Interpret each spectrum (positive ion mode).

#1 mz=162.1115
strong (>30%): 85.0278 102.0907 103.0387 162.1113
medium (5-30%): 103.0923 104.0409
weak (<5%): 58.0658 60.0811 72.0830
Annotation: Ion formula C7H16NO3+; adduct and structure open. Eluted at 0.3 min.
Peaks: 60.0811 C3H10N+; 85.0278 C4H5O2+ (loss of C3H11NO); 102.0907 C5H12NO+ (loss of C2H4O2); 103.0387 C4H7O3+ (loss of C3H9N); 162.1113 C7H16NO3+ precursor

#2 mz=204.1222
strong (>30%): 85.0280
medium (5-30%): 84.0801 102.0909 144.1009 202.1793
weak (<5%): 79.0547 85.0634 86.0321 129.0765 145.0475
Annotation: Ion formula C9H18NO4+; adduct and structure open. Eluted at 0.3 min.
Peaks: 84.0801 C5H10N+; 85.0280 C4H5O2+; 102.0909 C5H12NO+; 144.1009 C7H14NO2+ (loss of C2H4O2)

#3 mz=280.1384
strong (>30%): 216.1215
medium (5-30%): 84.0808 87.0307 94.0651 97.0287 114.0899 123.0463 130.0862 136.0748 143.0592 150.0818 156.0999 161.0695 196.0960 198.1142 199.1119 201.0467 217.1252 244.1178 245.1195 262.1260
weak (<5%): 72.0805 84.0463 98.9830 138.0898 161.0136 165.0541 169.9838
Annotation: C11H22NO7+; most likely C11H21NO7 as [M+H]+. No structure assigned. Class: Carboxylic acids and derivatives. Eluted at 0.4 min.
Peaks: 72.0805 C4H10N+; 84.0808 C5H10N+; 94.0651 C6H8N+; 97.0287 C5H5O2+; 114.0899 C6H12NO+; 130.0862 C6H12NO2+; 136.0748 C8H10NO+; 138.0898 C8H12NO+; 156.0999 C8H14NO2+; 165.0541 C9H9O3+; 196.0960 C10H14NO3+ (loss of CH8O4); 216.1215 C10H18NO4+ (loss of CH2O2 + H2O); 244.1178 C11H18NO5+ (loss of 2 H2O); 262.1260 C11H20NO6+ (loss of H2O)
Ranked candidates for C11H21NO7 [M+H]+: CC(C)C(NCC(=O)C(O)C(O)C(O)CO)C(=O)O 0.22; N-(1-Deoxy-1-fructosyl)valine, CC(C)C(NCC1(O)OC(CO)C(O)C1O)C(=O)O 0.20; N-(1-deoxy-fructopyranos-1-yl)-valine betaine, CC(C)C(NCC1(O)OCC(O)C(O)C1O)C(=O)O 0.19; CC(C)C(NC(C=O)C(O)C(O)C(O)CO)C(=O)O 0.08; other 0.31

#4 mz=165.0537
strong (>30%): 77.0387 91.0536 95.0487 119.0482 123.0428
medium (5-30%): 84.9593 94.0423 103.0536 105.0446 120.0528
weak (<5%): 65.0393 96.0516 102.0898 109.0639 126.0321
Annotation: Ion formula C9H9O3+; adduct and structure open. Eluted at 0.4 min.
Peaks: 77.0387 C6H5+ (loss of C3H4O3); 91.0536 C7H7+ (loss of C2H2O3); 95.0487 C6H7O+ (loss of C3H2O2); 103.0536 C8H7+ (loss of CH2O3); 109.0639 C7H9O+ (loss of C2O2); 119.0482 C8H7O+ (loss of CH2O2); 123.0428 C7H7O2+ (loss of C2H2O)

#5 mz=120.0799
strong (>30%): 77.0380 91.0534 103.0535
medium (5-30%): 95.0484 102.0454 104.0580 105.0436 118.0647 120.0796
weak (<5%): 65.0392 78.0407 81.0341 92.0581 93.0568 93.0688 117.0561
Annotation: Ion formula C8H10N+; adduct and structure open. Eluted at 0.6 min.
Peaks: 77.0380 C6H5+ (loss of C2H5N); 91.0534 C7H7+ (loss of CH3N); 102.0454 C8H6+•; 103.0535 C8H7+ (loss of NH3); 120.0796 C8H10N+ precursor

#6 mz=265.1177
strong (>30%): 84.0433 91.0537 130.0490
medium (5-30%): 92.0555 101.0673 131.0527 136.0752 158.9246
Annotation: C13H16N2O4, seen as [M+H]+. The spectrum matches Phenylacetylglutamine, NC(=O)CCC(NC(=O)Cc1ccccc1)C(=O)O (MSI level 2). Compound class: Carboxylic acids and derivatives. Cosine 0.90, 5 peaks. Eluted at 2.5 min.
Peaks: 84.0433 C4H6NO+; 91.0537 C7H7+ benzyl/tropylium; 130.0490 C5H8NO3+ (piece *C(CCC(N)=O)C(=O)O); 136.0752 C8H10NO+ (piece *NC(=O)Cc1ccccc1)

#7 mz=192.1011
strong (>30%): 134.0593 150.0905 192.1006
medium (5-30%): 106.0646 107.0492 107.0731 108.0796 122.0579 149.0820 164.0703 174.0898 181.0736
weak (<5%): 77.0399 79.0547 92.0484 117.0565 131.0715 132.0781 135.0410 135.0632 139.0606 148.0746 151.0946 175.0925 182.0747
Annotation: Ion formula C11H14NO2+; adduct and structure open. Class: Pyridines and derivatives. Eluted at 3.2 min.
Peaks: 106.0646 C7H8N+ (loss of C4H6O2); 107.0492 C7H7O+ (loss of C4H7NO); 107.0731 C7H9N+•; 108.0796 C7H10N+ (loss of C4H4O2); 134.0593 C8H8NO+ (loss of C3H6O); 149.0820 C9H11NO+•; 150.0905 C9H12NO+ (loss of C2H2O); 164.0703 C9H10NO2+ (loss of C2H4); 174.0898 C11H12NO+ (loss of H2O); 192.1006 C11H14NO2+ precursor

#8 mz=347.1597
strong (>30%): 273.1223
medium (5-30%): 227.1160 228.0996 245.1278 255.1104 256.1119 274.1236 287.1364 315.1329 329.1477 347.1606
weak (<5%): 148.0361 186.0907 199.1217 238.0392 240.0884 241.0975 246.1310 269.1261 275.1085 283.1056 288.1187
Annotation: C18H23N2O5+; most likely C18H22N2O5 as [M+H]+. No structure assigned. Eluted at 3.6 min.
Peaks: 227.1160 C14H15N2O+; 228.0996 C14H14NO2+; 245.1278 C14H17N2O2+; 255.1104 C15H15N2O2+ (loss of C3H8O3); 269.1261 C16H17N2O2+ (loss of C2H6O3); 273.1223 C15H17N2O3+ (loss of C3H6O2); 287.1364 C16H19N2O3+ (loss of C2H4O2); 315.1329 C17H19N2O4+ (loss of CH4O); 329.1477 C18H21N2O4+ (loss of H2O); 347.1606 C18H23N2O5+ precursor

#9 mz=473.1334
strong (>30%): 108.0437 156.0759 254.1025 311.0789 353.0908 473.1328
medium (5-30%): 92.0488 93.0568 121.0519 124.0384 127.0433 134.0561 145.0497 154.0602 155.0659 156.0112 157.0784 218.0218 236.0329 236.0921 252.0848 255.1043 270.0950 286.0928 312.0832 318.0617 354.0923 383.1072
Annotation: C18H25N4O9S+; most likely C18H24N4O9S as [M+H]+. No structure assigned. Eluted at 3.8 min.
Peaks: 92.0488 C6H6N+; 108.0437 C6H6NO+; 124.0384 C6H6NO2+; 134.0561 C3H8N3O3+; 154.0602 C6H8N3O2+; 155.0659 C3H11N2O5+; 156.0112 C6H6NO2S+; 156.0759 C6H10N3O2+; 252.0848 C12H14NO5+; 286.0928 C9H20NO7S+; 311.0789 C12H15N4O4S+; 318.0617 C12H16NO7S+; 353.0908 C14H17N4O5S+; 473.1328 C18H25N4O9S+ precursor
Ranked candidates for C18H24N4O9S [M+H]+: COc1cc(NS(=O)(=O)c2ccc(NC3OC(CO)C(O)C(O)C3O)cc2)nc(OC)n1 (in silico) 0.18; other 0.82

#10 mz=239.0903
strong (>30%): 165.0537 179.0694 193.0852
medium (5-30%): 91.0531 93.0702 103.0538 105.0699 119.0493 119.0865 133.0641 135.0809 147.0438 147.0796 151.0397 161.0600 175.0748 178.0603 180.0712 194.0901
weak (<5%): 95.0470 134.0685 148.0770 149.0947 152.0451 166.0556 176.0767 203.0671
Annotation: C12H15O5+; most likely C12H14O5 as [M+H]+. No structure assigned. Eluted at 3.9 min.
Peaks: 91.0531 C7H7+; 93.0702 C7H9+; 103.0538 C8H7+; 105.0699 C8H9+; 119.0493 C8H7O+; 133.0641 C9H9O+; 147.0438 C9H7O2+ (loss of C3H8O3); 147.0796 C10H11O+ (loss of C2H4O4); 149.0947 C10H13O+ (loss of C2H2O4); 165.0537 C9H9O3+ (loss of C3H6O2); 175.0748 C11H11O2+ (loss of CH2O2 + H2O); 179.0694 C10H11O3+ (loss of C2H4O2); 193.0852 C11H13O3+ (loss of CH2O2)
Ranked candidates for C12H14O5 [M+H]+: 3-carboxy-4-methyl-5-propylene-2-furanpropanoic acid, CC=Cc1oc(CCC(=O)O)c(C(=O)O)c1C 0.35; 3,4-dimethyl-5-carboxyethyl-2-furanacrylic acid, Cc1c(C=CC(=O)O)oc(CCC(=O)O)c1C 0.05; other 0.60

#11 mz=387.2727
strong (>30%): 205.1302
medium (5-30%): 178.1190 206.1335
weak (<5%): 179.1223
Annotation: Ion formula C20H36N4NaO2+; adduct and structure open. Eluted at 4.3 min.
Peaks: 178.1190 C9H17NNaO+; 205.1302 C10H18N2NaO+

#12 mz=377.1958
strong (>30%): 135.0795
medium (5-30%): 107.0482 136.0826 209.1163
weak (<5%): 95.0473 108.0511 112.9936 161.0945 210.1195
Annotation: Level 2: Bisphenol A bis(2,3-dihydroxypropyl) ether | C21H28O6 | [M+H]+ | C(O)C(O)COc1ccc(C(C)(C)c2ccc(OCC(O)CO)cc2)cc1 Isomers are not excluded. Belongs to Benzene and substituted derivatives. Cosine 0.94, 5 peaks. Eluted at 4.9 min.
Peaks: 107.0482 C7H7O+; 135.0795 C9H11O+; 161.0945 C11H13O+; 209.1163 C12H17O3+ (piece *C(C)(C)c1ccc(OCC(O)CO)cc1)

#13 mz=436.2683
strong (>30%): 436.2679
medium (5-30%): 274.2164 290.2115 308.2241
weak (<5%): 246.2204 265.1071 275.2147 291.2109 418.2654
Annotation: Ion formula C24H38NO6+; adduct and structure open. Eluted at 4.9 min.
Peaks: 246.2204 C17H28N+; 265.1071 C14H17O5+; 274.2164 C18H28NO+; 290.2115 C18H28NO2+; 291.2109 C22H27+; 436.2679 C24H38NO6+ precursor

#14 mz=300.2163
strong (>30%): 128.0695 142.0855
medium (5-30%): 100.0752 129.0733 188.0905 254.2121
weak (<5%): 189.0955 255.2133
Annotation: C16H30NO4+; most likely C16H29NO4 as [M+H]+. No structure assigned. Eluted at 5.1 min.
Peaks: 100.0752 C5H10NO+; 128.0695 C6H10NO2+; 142.0855 C7H12NO2+; 188.0905 C8H14NO4+
Ranked candidates for C16H29NO4 [M+H]+: 4-(2-ethylhexoxy)-4-oxo-2-pyrrolidin-1-ylbutanoic acid, CCCCC(CC)COC(=O)CC(C(=O)O)N1CCCC1 0.22; CCCCC(CC)COC(=O)CCN1CCCC1C(=O)O (in silico) 0.08; other 0.70

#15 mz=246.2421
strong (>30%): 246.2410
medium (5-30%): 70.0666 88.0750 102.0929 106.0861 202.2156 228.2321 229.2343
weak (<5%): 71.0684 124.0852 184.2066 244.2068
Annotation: Ion formula C14H32NO2+; adduct and structure open. Eluted at 5.1 min.
Peaks: 202.2156 C12H28NO+ (loss of C2H4O); 228.2321 C14H30NO+ (loss of H2O); 246.2410 C14H32NO2+ precursor

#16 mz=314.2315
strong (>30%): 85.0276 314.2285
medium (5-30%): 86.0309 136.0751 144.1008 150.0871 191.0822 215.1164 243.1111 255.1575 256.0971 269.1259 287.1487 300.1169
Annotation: Level 3: CAR 10:1 | C17H31NO4 | [M+H]+. Eluted at 5.2 min.
Peaks: 85.0276 C4H5O2+; 136.0751 C8H10NO+; 144.1008 C7H14NO2+; 255.1575 C14H23O4+ (loss of C3H9N); 314.2285 C17H32NO4+ precursor

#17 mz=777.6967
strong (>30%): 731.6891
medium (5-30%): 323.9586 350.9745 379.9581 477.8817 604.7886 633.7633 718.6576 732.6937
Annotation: Ion formula C47H94NaO6+; adduct and structure open. Eluted at 5.3 min.
Peaks: 731.6891 C46H92NaO4+ (loss of CH2O2)

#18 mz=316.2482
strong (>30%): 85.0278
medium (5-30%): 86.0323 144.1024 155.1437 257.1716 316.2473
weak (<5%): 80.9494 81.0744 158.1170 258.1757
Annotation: Lipid: CAR 10:0 (C17H33NO4, [M+H]+). Eluted at 5.5 min.
Peaks: 85.0278 C4H5O2+; 158.1170 C8H16NO2+; 257.1716 C14H25O4+ (loss of C3H9N); 316.2473 C17H34NO4+ precursor

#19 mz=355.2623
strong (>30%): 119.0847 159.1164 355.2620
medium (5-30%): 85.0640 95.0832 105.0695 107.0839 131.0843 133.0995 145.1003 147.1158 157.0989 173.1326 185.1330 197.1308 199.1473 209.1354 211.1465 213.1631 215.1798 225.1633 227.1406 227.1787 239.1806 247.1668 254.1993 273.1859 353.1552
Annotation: Ion formula C24H35O2+; adduct and structure open. Class: Steroids and steroid derivatives. Eluted at 5.8 min.
Peaks: 85.0640 C5H9O+; 105.0695 C8H9+; 107.0839 C8H11+; 119.0847 C9H11+; 131.0843 C10H11+; 133.0995 C10H13+; 145.1003 C11H13+; 147.1158 C11H15+; 159.1164 C12H15+; 173.1326 C13H17+; 197.1308 C15H17+; 199.1473 C15H19+; 211.1465 C16H19+; 213.1631 C16H21+; 225.1633 C17H21+; 227.1406 C16H19O+; 227.1787 C17H23+; 247.1668 C16H23O2+; 355.2620 C24H35O2+ precursor

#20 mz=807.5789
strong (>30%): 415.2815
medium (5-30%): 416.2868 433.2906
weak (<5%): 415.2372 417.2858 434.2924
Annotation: Ion formula C48H80NaO8+; adduct and structure open. Eluted at 6.6 min.

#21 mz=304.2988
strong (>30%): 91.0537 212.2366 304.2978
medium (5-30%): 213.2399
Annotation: Benzododecinium, CCCCCCCCCCCC[N+](C)(C)Cc1ccccc1 or a close isomer (C21H38N, [M]+). Class: Benzene and substituted derivatives. Eluted at 6.9 min.
Peaks: 91.0537 C7H7+; 212.2366 C14H30N+ (loss of C7H8); 304.2978 C21H38N+ precursor
Ranked candidates for C21H38N [M]+: Benzododecinium, CCCCCCCCCCCC[N+](C)(C)Cc1ccccc1 0.97; other 0.03

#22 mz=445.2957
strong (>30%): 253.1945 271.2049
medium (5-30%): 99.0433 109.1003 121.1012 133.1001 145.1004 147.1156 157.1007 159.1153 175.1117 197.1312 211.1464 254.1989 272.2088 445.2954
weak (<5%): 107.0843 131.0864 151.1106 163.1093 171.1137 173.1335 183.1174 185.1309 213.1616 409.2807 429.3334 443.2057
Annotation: C27H41O5+; most likely C27H40O5 as [M+H]+. No structure assigned. Class: Steroids and steroid derivatives. Eluted at 7.3 min.
Peaks: 99.0433 C5H7O2+; 109.1003 C8H13+; 121.1012 C9H13+; 133.1001 C10H13+; 145.1004 C11H13+; 147.1156 C11H15+; 151.1106 C10H15O+; 157.1007 C12H13+; 159.1153 C12H15+; 175.1117 C12H15O+; 197.1312 C15H17+; 211.1464 C16H19+; 253.1945 C19H25+; 271.2049 C19H27O+; 445.2954 C27H41O5+ precursor

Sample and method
Sample origin: Homo sapiens
Acquired on: maXis
Preparation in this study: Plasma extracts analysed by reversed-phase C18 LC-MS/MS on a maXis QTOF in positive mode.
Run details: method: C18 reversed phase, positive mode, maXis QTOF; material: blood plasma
Study: ONR - Human-Plasma - QTOF
Accession: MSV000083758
